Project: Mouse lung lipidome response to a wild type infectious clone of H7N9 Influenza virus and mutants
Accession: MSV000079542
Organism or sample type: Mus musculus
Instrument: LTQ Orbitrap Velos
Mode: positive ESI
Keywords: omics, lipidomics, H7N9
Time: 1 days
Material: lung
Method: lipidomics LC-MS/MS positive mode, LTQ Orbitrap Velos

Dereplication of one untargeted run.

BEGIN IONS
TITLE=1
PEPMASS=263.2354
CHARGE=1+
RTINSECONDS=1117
95.0851 17 C7H11+
109.1006 18 C8H13+
121.1005 6 C9H13+
123.1160 11 C9H15+
135.1161 6 C10H15+
137.1317 6 C10H17+
149.1317 6 C11H17+
163.1470 6 C12H19+
245.2247 27 C18H29+ loss of H2O
263.2351 100 C18H31O+ precursor
END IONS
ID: Composition C18H31O+; not identified further. Class: Fatty Acyls. (p = 1.00)

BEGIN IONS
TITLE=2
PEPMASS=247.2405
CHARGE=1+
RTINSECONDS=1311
95.0851 7 C7H11+
107.0850 6 C8H11+
109.1006 5 C8H13+
121.1006 16 C9H13+
135.1161 25 C10H15+
149.1316 20 C11H17+ loss of C7H14
163.1471 12 C12H19+ loss of C6H12
177.1626 8 C13H21+ loss of C5H10
191.1781 7 C14H23+ loss of C4H8
247.2404 100 C18H31+ precursor
END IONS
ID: Composition C18H31+; not identified further. (p = 1.00)

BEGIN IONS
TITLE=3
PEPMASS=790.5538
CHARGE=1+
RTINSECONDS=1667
124.9990 3
184.0721 100 C5H15NO4P+
185.0757 11
186.0765 4
605.5464 13 C39H73O4+
END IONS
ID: Likely formula C42H80NO10P ([M+H]+, ion C42H81NO10P+). Class: Glycerophospholipids. (p = 0.93)

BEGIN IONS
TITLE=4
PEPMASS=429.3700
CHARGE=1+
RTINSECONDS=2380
163.1111 20 C11H15O+
165.0902 100 C10H13O2+
177.0901 8 C11H13O2+
191.1057 10 C12H15O2+
205.1211 13 C13H17O2+
219.1367 11 C14H19O2+
341.0164 14
359.0270 21
401.3398 7 C27H45O2+ loss of C2H4
429.3707 84 C29H49O2+ precursor
END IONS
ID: Composition C29H49O2+; not identified further. Class: Prenol lipids. (p = 0.99)

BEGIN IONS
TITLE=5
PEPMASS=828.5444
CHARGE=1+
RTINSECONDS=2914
91.0539 5 C7H7+
95.0852 6 C7H11+
109.1007 4
146.9810 100 C2H5NaO4P+
184.0722 14
305.9789 7
441.2352 4 C21H39NaO6P+
513.2346 7 C27H39NaO6P+
623.5001 14
645.4814 64
END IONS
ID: Lipid PC 38:6 (C46H80NO8P, [M+Na]+); chains and positions are not fixed. (p = 0.92)

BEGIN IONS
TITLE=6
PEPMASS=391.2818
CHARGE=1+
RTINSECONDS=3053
113.0955 31 C7H13O+
148.9871 91
166.9867 18
259.9361 2
261.0207 19
279.1575 100 C16H23O4+
280.1295 3
373.3378 6
END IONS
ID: Composition C24H39O4+; not identified further. Class: Benzene and substituted derivatives. (p = 0.92).
Chance of each structure for C24H38O4 [M+H]+: Bis(2-ethylhexyl) terephthalate, CCCCC(CC)COC(=O)c1ccc(C(=O)OCC(CC)CCCC)cc1, p=0.10; bis(2-ethylhexyl) benzene-1,3-dicarboxylate, CCCCC(CC)COC(=O)c1cccc(C(=O)OCC(CC)CCCC)c1, p=0.05; something else, p=0.85

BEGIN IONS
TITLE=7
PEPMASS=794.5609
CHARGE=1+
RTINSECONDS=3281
91.0538 6 C7H7+
95.0851 10 C7H11+
105.0693 5 C8H9+
109.1007 7 C8H13+
119.0848 6 C9H11+
131.0848 7 C10H11+
184.0721 100 C5H15NO4P+
341.3031 5 C21H41O3+
367.3185 6 C23H43O3+
653.5462 100 C43H73O4+
END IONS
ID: Composition C45H81NO8P+; not identified further. Class: Glycerophospholipids. (p = 1.00)

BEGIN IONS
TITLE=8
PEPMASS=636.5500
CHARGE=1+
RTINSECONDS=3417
95.0851 8 C7H11+
109.1007 6 C8H13+
121.1006 5 C9H13+
123.1160 4 C9H15+
135.1158 4 C10H15+
263.2346 6 C18H31O+
265.2501 6 C18H33O+
337.2714 95 C21H37O3+
339.2873 100 C21H39O3+
601.5149 46 C39H69O4+ loss of H2O + NH3
END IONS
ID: Head-group and chain ions give diacylglycerol: DG 18:1_18:2, C39H70O5, [M+NH4]+.

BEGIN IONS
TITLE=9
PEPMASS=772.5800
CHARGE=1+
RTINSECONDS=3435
184.0721 100 C5H15NO4P+
185.0758 12
186.0767 3
631.5607 41 C41H75O4+
729.4767 3
END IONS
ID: Composition C43H83NO8P+; not identified further. Class: Glycerophospholipids. (p = 1.00)

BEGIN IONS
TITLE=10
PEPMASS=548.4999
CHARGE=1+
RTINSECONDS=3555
100.1118 25
107.0485 100 C7H7O+
149.0586 65 C9H9O2+
167.0692 11 C9H11O3+
211.1075 7
266.9104 7
313.8776 7
395.8576 6
485.0865 7
519.2111 6
END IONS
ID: Composition C35H66NO3+; not identified further. Class: Fatty Acyls. (p = 0.99)

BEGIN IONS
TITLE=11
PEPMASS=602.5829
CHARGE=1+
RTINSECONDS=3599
250.2516 12 C17H32N+
262.2517 100 C18H32N+
264.2674 2
280.2620 19 C18H34NO+
340.3558 3
584.5735 2
END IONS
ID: Composition C40H76NO2+; not identified further. Class: Fatty Acyls. (p = 1.00)

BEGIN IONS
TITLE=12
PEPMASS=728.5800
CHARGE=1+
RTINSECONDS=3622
95.0851 9 C7H11+
146.9810 9
239.2356 8 C16H31O+
337.2716 20 C21H37O3+
339.2877 42 C21H39O3+
365.3029 18 C23H41O3+
383.3136 100 C23H43O4+
390.2751 7
455.3132 30 C29H43O4+
623.4995 18 C41H67O4+
END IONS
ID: Ion formula probably C45H78NO6+.

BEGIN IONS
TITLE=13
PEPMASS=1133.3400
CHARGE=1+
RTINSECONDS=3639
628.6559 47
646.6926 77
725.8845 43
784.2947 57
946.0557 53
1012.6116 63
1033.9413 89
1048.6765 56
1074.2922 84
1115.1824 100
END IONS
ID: Unassigned.

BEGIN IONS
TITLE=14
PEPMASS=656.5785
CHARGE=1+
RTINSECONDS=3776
383.3500 84 C24H47O3+
384.0335 6
411.3940 53
412.2474 2
523.5312 100
524.2449 4
551.5915 9
638.6769 3
END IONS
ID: Composition C39H78NO6+; not identified further. Class: Glycerolipids. (p = 0.92)

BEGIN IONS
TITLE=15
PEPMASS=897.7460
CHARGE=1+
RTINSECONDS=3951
295.2227 2 C16H32NaO3+
321.2383 8 C18H34NaO3+
575.4998 1
577.5150 2
597.4819 2 C37H66NaO4+
599.4965 2 C37H68NaO4+
615.4916 12 C37H68NaO5+
617.5078 2 C37H70NaO5+
641.5071 12 C39H70NaO5+
897.7457 100 C55H102NaO7+ precursor
END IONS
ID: Ion formula probably C55H102NaO7+.

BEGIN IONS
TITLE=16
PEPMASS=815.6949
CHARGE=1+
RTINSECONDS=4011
95.0852 3
109.1007 3
124.9992 3
184.0723 100 C5H15NO4P+
185.0759 10
263.2356 2
519.4377 14
545.4537 5
573.4845 4
599.5001 4
END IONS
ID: sphingomyelin; SM 42:1;O2; C47H95N2O6P; [M+H]+. Sum composition; the individual chains are not resolved.

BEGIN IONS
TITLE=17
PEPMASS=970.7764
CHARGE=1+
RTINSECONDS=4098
91.0538 96 C7H7+
93.0694 57 C7H9+
95.0851 81 C7H11+
105.0694 62 C8H9+
119.0849 67 C9H11+
121.1005 51 C9H13+
131.0847 72 C10H11+
133.1003 56 C10H13+
145.1003 55 C11H13+
625.5151 100 C41H69O4+
END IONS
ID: Composition C63H104NO6+; not identified further. (p = 1.00)

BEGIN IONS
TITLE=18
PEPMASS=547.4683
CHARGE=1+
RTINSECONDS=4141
93.0695 23 C7H9+
95.0852 100 C7H11+
97.1008 21 C7H13+
107.0851 19 C8H11+
109.1008 54 C8H13+
121.1006 34 C9H13+
123.1162 28 C9H15+
135.1162 24 C10H15+
137.1319 13 C10H17+
149.1317 12 C11H17+
END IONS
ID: Composition C35H63O4+; not identified further. Class: Glycerolipids. (p = 0.97)

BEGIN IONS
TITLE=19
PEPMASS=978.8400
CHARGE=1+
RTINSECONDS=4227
95.0851 100 C7H11+
105.0693 41 C8H9+
109.1007 64 C8H13+
121.1005 59 C9H13+
135.1161 47 C10H15+
601.5150 47 C39H69O4+
603.5305 42 C39H71O4+
629.5452 46 C41H73O4+
679.5600 98 C45H75O4+
681.5760 47 C45H77O4+
END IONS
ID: [M+NH4]+ of TG 60:7, C63H108O6 (rule-based lipid annotation).
